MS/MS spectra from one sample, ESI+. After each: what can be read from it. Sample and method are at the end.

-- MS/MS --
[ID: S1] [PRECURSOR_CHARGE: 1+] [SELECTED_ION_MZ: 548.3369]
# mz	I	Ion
142.9370	0.06
148.0029	1.00
149.0045	0.03
150.0004	0.06	C7H4NOS+
404.3248	0.02
530.3250	0.68	C29H49NNaO4S+
531.3317	0.28
532.3239	0.06
545.2892	0.04
546.2949	0.03
Interpretation: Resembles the [M+Na]+ spectrum of a known compound (CC(CCC(=O)NCCS(=O)(=O)O)C1CCC2C3CCC4CCCCC4(C)C3CC(O)C12C, m/z 506.2911); the precursor differs by +C3H6. 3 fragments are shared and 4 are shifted. That gives C29H51NO5S ([M+Na]+). The link is tentative. RT 6.1 min.

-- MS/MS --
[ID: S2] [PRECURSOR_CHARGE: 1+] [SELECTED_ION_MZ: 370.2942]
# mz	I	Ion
109.0996	0.06	C8H13+
121.1037	0.09
135.1194	0.05
144.1022	0.34	C7H14NO2+
191.1790	0.16	C14H23+
209.1881	0.17	C14H25O+
268.2646	0.06
311.2192	0.24	C18H31O4+
312.2212	0.06
370.2932	1.00	precursor
Interpretation: Ion formula C21H40NO4+; adduct and structure open. Likely class: Fatty Acyls. Estimated probability 1.00. RT 5.4 min.

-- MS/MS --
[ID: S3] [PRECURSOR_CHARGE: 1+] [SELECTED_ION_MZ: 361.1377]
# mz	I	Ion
199.1229	0.18	C13H15N2+
200.0948	0.19
213.1023	0.17	C13H13N2O+
214.1077	0.10	C10H16NO4+
227.1177	0.20	C14H15N2O+
255.1120	0.38	C15H15N2O2+
273.1239	1.00	C15H17N2O3+
274.1279	0.12
283.1073	0.28	C16H15N2O3+
301.1186	0.36	C16H17N2O4+
Interpretation: C18H21N2O6+; most likely C18H20N2O6 as [M+H]+. No structure assigned. Estimated probability 0.94. RT 3.1 min.
Possible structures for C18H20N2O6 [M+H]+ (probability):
- 9% CC1=C(CCC(=O)O)C(=Cc2[nH]c(C=O)c(C)c2CCC(=O)O)NC1=O (in silico)
- 3% Cc1c(-c2[nH]c(C=O)c(CCC(=O)O)c2C)[nH]c(C=O)c1CCC(=O)O (in silico)
- 3% Cc1c(C=O)[nH]c(-c2[nH]c(C=O)c(C)c2CCC(=O)O)c1CCC(=O)O (in silico)
- 85% not listed

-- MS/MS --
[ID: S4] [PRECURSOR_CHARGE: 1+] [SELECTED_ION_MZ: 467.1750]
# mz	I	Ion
123.0699	0.12
245.1064	0.04
261.0949	0.08
275.1162	0.04
276.1064	0.03
290.1036	0.05
291.0750	0.04	C17H11N2O3+
291.1446	1.00	C14H19N4O3+
292.1442	0.12	C18H18N3O+
293.1533	0.05
Interpretation: C20H27N4O9+; most likely C20H26N4O9 as [M+H]+. No structure assigned. Likely class: Organooxygen compounds. Estimated probability 0.92. RT 2.0 min.

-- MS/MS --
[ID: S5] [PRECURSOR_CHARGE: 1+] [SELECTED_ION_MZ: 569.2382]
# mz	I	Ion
141.0188	0.47
147.0799	0.75
171.0793	0.36
237.1259	1.00
279.1742	0.66
291.1701	0.35	C21H23O+
307.1671	0.44
319.1634	0.45
337.1793	0.46
355.1918	0.52
Interpretation: C28H38FO11+; most likely C28H37FO11 as [M+H]+. No structure assigned. Likely class: Steroids and steroid derivatives. Estimated probability 0.97. RT 4.0 min.
Possible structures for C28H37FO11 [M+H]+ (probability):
- 40% CC1CC2C3CCC4=CC(=O)C=CC4(C)C3(F)C(O)CC2(C)C1(O)C(=O)COC1OC(C(=O)O)C(O)C(O)C1O
- 8% CC1CC2C3CCC4=CC(=O)C=CC4(C)C3(F)C(O)CC2(C)C1(O)C(=O)COC(=O)C1OC(O)C(O)C(O)C1O
- 4% CC1CC2C3CCC4=CC(=O)C=CC4(C)C3(F)C(O)CC2(C)C1(OC1OC(C(=O)O)C(O)C(O)C1O)C(=O)CO
- 48% not listed

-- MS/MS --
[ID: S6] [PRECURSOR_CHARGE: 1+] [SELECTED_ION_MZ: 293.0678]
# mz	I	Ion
108.0447	0.24	C6H6NO+
134.0596	1.00	C8H8NO+ from *c1ccc(NC(C)=O)cc1
198.0199	0.45	C8H8NO3S+ from *S(=O)(=O)c1ccc(NC(C)=O)cc1
227.0886	0.16
229.1106	0.10
245.1035	0.34	C12H13N4O2+
261.0954	0.33	C12H13N4O3+
275.1101	0.18
291.1462	0.24
293.0698	0.10	precursor
Interpretation: N4-Acetylsulfadiazine, CC(=O)Nc1ccc(S(=O)(=O)Nc2ncccn2)cc1; C12H12N4O3S, [M+H]+. No standard was run. Likely class: Benzene and substituted derivatives. Estimated probability 0.96. RT 2.1 min.
Possible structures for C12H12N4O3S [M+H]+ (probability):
- 96% N4-Acetylsulfadiazine, CC(=O)Nc1ccc(S(=O)(=O)Nc2ncccn2)cc1
- 4% not listed

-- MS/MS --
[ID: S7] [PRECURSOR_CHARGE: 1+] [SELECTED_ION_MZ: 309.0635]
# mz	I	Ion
108.0436	0.31	C6H6NO+
112.0495	0.11	C4H6N3O+
134.0587	1.00	C8H8NO+
135.0630	0.10
136.0749	0.18	C8H10NO+
156.0135	0.09
198.0209	0.43	C8H8NO3S+
201.0766	0.36	C10H9N4O+
243.0864	0.59	C12H11N4O2+
309.0626	0.20	precursor
Interpretation: C12H13N4O4S+; most likely C12H12N4O4S as [M+H]+. No structure assigned. Estimated probability 0.94. RT 2.5 min.
Possible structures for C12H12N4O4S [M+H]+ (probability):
- 23% N-[4-[(6-oxo-1H-pyrimidin-4-yl)sulfamoyl]phenyl]acetamide, CC(=O)Nc1ccc(S(=O)(=O)Nc2cc(=O)[nH]cn2)cc1
- 19% N-[4-[(5-hydroxypyrimidin-2-yl)sulfamoyl]phenyl]acetamide, CC(=O)Nc1ccc(S(=O)(=O)Nc2ncc(O)cn2)cc1
- 18% N-[4-[(2-oxo-1H-pyrimidin-6-yl)sulfamoyl]phenyl]acetamide, CC(=O)Nc1ccc(S(=O)(=O)Nc2ccnc(=O)[nH]2)cc1
- 40% not listed

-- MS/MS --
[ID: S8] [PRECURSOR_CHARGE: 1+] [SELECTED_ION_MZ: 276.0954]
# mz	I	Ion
121.0293	0.04
155.0649	0.04
161.0686	0.24	C9H9N2O+
171.0546	0.37	C10H7N2O+
172.0601	0.11
189.0702	0.13
199.0513	0.38
200.0531	0.06
217.0592	1.00	C11H9N2O3+
218.0632	0.10
Interpretation: C13H14N3O4+; most likely C13H13N3O4 as [M+H]+. No structure assigned. Likely class: Carboxylic acids and derivatives. Estimated probability 0.95. RT 2.2 min.
Possible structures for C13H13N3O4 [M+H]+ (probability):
- 7% CC(=O)NC(Cc1nc2ccccc2[nH]c1=O)C(=O)O (in silico)
- 3% CC(=O)NC(Cc1c[nH]c2c1C=CC(=N)C2=O)C(=O)O (in silico)
- 90% not listed

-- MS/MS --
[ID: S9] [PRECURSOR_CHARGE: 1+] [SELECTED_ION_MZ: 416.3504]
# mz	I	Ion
149.1340	0.51
161.1318	0.64	C12H17+
175.1487	0.68	C13H19+
189.1624	0.44	C14H21+
201.1627	1.00	C15H21+
215.1801	0.58	C16H23+
243.2126	0.42
255.2086	0.44	C19H27+
381.3113	0.61	C27H41O+
398.3377	0.83	C27H44NO+
Interpretation: Ion formula C27H46NO2+; adduct and structure open. Another ion of the same compound would help confirm this. Estimated probability 0.93. RT 5.9 min.

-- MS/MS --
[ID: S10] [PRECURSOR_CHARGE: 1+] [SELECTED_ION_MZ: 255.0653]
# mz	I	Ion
137.0234	0.14	C7H5O3+
145.0921	0.05
157.0688	0.08
181.0639	0.13	C13H9O+
185.0684	0.06
199.0738	0.31	C13H11O2+
203.0311	0.05	C11H7O4+
226.0598	0.05
227.0707	0.30	C14H11O3+
255.0651	1.00	precursor
Interpretation: Ion formula C15H11O4+; adduct and structure open. Estimated probability 0.98. RT 3.8 min.
Possible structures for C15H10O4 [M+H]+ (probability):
- 26% Hispidol, O=C1C(=Cc2ccc(O)cc2)Oc2cc(O)ccc21
- 4% Daidzein, O=c1c(-c2ccc(O)cc2)coc2cc(O)ccc12
- 3% 8,4'-Dihydroxyisoflavone, O=c1c(-c2ccc(O)cc2)coc2c(O)cccc12
- 67% not listed

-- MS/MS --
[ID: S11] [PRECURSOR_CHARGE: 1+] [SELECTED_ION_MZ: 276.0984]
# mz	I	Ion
155.0557	0.05
161.0710	0.21	C9H9N2O+
171.0558	0.42	C10H7N2O+
172.0606	0.06
187.0513	0.05
188.0792	0.13	C10H10N3O+
189.0658	0.14	C10H9N2O2+
199.0517	0.53
217.0607	1.00	C11H9N2O3+
218.0641	0.10
Interpretation: C13H14N3O4+; most likely C13H13N3O4 as [M+H]+. No structure assigned. Likely class: Carboxylic acids and derivatives. Estimated probability 0.96. RT 2.2 min.
Possible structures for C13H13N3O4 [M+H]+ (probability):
- 7% CC(=O)NC(Cc1nc2ccccc2[nH]c1=O)C(=O)O (in silico)
- 3% CC(=O)NC(Cc1c[nH]c2c1C=CC(=N)C2=O)C(=O)O (in silico)
- 90% not listed

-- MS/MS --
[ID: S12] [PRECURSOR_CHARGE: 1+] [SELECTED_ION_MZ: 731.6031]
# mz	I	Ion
124.9981	0.06
146.9794	0.03
184.0723	1.00	C5H15NO4P+
185.0754	0.10
186.0745	0.04
252.2707	0.03
264.2664	0.19	C18H34N+
265.2708	0.06
280.2621	0.05	C18H34NO+
282.2760	0.06	C18H36NO+
Interpretation: Ion formula C41H84N2O6P+; adduct and structure open. Estimated probability 1.00. RT 7.5 min.

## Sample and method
Source given for the study: animalia
MS platform: maXis
Preparation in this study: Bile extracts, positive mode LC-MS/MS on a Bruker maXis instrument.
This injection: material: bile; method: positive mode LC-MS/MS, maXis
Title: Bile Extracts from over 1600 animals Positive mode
